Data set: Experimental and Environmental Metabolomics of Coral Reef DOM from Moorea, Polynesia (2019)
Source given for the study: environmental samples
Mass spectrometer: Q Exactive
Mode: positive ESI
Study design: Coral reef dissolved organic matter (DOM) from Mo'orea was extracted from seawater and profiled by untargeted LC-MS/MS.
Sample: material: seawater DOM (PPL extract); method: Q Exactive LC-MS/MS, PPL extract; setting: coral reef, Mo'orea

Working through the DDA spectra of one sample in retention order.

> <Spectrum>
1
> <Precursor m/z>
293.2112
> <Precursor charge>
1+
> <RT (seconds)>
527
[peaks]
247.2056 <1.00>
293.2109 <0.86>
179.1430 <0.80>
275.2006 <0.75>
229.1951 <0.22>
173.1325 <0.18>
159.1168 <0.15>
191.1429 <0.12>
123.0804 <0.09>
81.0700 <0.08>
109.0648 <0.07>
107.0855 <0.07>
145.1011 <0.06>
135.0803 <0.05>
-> Composition C18H29O3+; not identified further. Confidence 1.00.
Annotated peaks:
293.2109 = precursor
275.2006 = C18H27O2+
247.2056 = C17H27O+
229.1951 = C17H25+
191.1429 = C13H19O+
179.1430 = C12H19O+
173.1325 = C13H17+
159.1168 = C12H15+
145.1011 = C11H13+
135.0803 = C9H11O+
123.0804 = C8H11O+
109.0648 = C7H9O+
107.0855 = C8H11+
81.0700 = C6H9+

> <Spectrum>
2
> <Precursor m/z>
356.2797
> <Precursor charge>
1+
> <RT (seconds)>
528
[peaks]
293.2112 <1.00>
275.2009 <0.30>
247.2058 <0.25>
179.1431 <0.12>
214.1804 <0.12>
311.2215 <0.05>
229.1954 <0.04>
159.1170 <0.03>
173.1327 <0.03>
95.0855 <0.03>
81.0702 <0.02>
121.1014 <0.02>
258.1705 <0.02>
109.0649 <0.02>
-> Tentative composition C20H38NO4+. Confidence 0.86.
Annotated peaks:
311.2215 = C18H31O4+
293.2112 = C18H29O3+
275.2009 = C18H27O2+
247.2058 = C17H27O+
214.1804 = C12H24NO2+
179.1431 = C12H19O+

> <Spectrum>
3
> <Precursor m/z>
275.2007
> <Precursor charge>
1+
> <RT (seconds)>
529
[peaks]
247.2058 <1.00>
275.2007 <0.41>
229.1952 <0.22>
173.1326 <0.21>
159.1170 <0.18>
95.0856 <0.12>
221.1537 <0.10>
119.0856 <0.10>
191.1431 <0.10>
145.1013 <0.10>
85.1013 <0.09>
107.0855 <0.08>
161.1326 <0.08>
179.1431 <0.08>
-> Composition C18H27O2+; not identified further. Confidence 1.00. Co-elutes with 1, which gives this ion as a fragment: possibly formed in the source.
Annotated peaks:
275.2007 = precursor
247.2058 = C17H27O+
229.1952 = C17H25+
221.1537 = C14H21O2+
191.1431 = C13H19O+
179.1431 = C12H19O+
173.1326 = C13H17+
161.1326 = C12H17+
159.1170 = C12H15+
145.1013 = C11H13+
119.0856 = C9H11+
107.0855 = C8H11+
95.0856 = C7H11+
85.1013 = C6H13+

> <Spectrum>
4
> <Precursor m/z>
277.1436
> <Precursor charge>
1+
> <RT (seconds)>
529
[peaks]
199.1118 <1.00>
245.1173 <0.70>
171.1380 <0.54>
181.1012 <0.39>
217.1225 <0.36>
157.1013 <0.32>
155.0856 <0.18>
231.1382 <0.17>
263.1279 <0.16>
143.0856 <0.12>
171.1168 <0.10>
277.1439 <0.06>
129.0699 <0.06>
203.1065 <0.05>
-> Composition C16H21O4+; not identified further. Confidence 1.00.
Annotated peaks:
277.1439 = precursor
263.1279 = C15H19O4+
245.1173 = C15H17O3+
231.1382 = C15H19O2+
217.1225 = C14H17O2+
203.1065 = C13H15O2+
199.1118 = C14H15O+
181.1012 = C14H13+
171.1168 = C13H15+
157.1013 = C12H13+
155.0856 = C12H11+
143.0856 = C11H11+
129.0699 = C10H9+

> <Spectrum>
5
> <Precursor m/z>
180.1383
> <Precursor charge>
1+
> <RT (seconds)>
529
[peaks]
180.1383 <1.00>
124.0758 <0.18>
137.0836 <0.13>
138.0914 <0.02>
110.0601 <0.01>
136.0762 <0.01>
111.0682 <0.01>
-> Composition C11H18NO+; not identified further. Confidence 1.00.
Annotated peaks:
180.1383 = precursor
138.0914 = C8H12NO+
137.0836 = C8H11NO+•
124.0758 = C7H10NO+
110.0601 = C6H8NO+

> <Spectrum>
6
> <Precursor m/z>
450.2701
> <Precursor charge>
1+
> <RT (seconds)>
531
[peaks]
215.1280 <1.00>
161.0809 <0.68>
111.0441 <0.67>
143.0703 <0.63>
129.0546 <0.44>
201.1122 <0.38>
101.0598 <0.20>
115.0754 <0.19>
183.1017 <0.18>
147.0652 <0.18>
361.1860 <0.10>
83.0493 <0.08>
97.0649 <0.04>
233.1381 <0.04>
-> Ion C21H40NO9+, likely [M+NH4]+ of C21H36O9; structure open. Confidence 0.98.
Annotated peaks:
361.1860 = C17H29O8+
233.1381 = C11H21O5+
215.1280 = C11H19O4+
201.1122 = C10H17O4+
183.1017 = C10H15O3+
161.0809 = C7H13O4+
147.0652 = C6H11O4+
143.0703 = C7H11O3+
129.0546 = C6H9O3+
115.0754 = C6H11O2+
111.0441 = C6H7O2+
101.0598 = C5H9O2+
97.0649 = C6H9O+
83.0493 = C5H7O+

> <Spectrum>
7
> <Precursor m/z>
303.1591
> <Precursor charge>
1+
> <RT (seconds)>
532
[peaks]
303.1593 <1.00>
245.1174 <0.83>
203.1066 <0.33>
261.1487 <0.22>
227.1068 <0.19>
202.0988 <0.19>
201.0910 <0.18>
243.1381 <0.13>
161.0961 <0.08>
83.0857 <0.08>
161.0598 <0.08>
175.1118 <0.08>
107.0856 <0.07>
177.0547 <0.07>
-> Composition C18H23O4+; not identified further. Confidence 1.00.
Annotated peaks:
303.1593 = precursor
261.1487 = C16H21O3+
245.1174 = C15H17O3+
243.1381 = C16H19O2+
227.1068 = C15H15O2+
203.1066 = C13H15O2+
202.0988 = C13H14O2+•
201.0910 = C13H13O2+
177.0547 = C10H9O3+
175.1118 = C12H15O+
161.0961 = C11H13O+
161.0598 = C10H9O2+
107.0856 = C8H11+
83.0857 = C6H11+

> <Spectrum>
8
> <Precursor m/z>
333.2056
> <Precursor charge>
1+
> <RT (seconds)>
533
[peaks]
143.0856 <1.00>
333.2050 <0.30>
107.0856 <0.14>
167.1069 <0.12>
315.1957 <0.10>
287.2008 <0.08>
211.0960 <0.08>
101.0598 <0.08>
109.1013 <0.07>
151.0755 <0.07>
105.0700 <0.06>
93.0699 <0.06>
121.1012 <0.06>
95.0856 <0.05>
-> Composition C20H29O4+; not identified further. Confidence 1.00.
Annotated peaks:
333.2050 = precursor
315.1957 = C20H27O3+
287.2008 = C19H27O2+
211.0960 = C11H15O4+
167.1069 = C10H15O2+
151.0755 = C9H11O2+
143.0856 = C11H11+
121.1012 = C9H13+
109.1013 = C8H13+
107.0856 = C8H11+
105.0700 = C8H9+
101.0598 = C5H9O2+
95.0856 = C7H11+
93.0699 = C7H9+
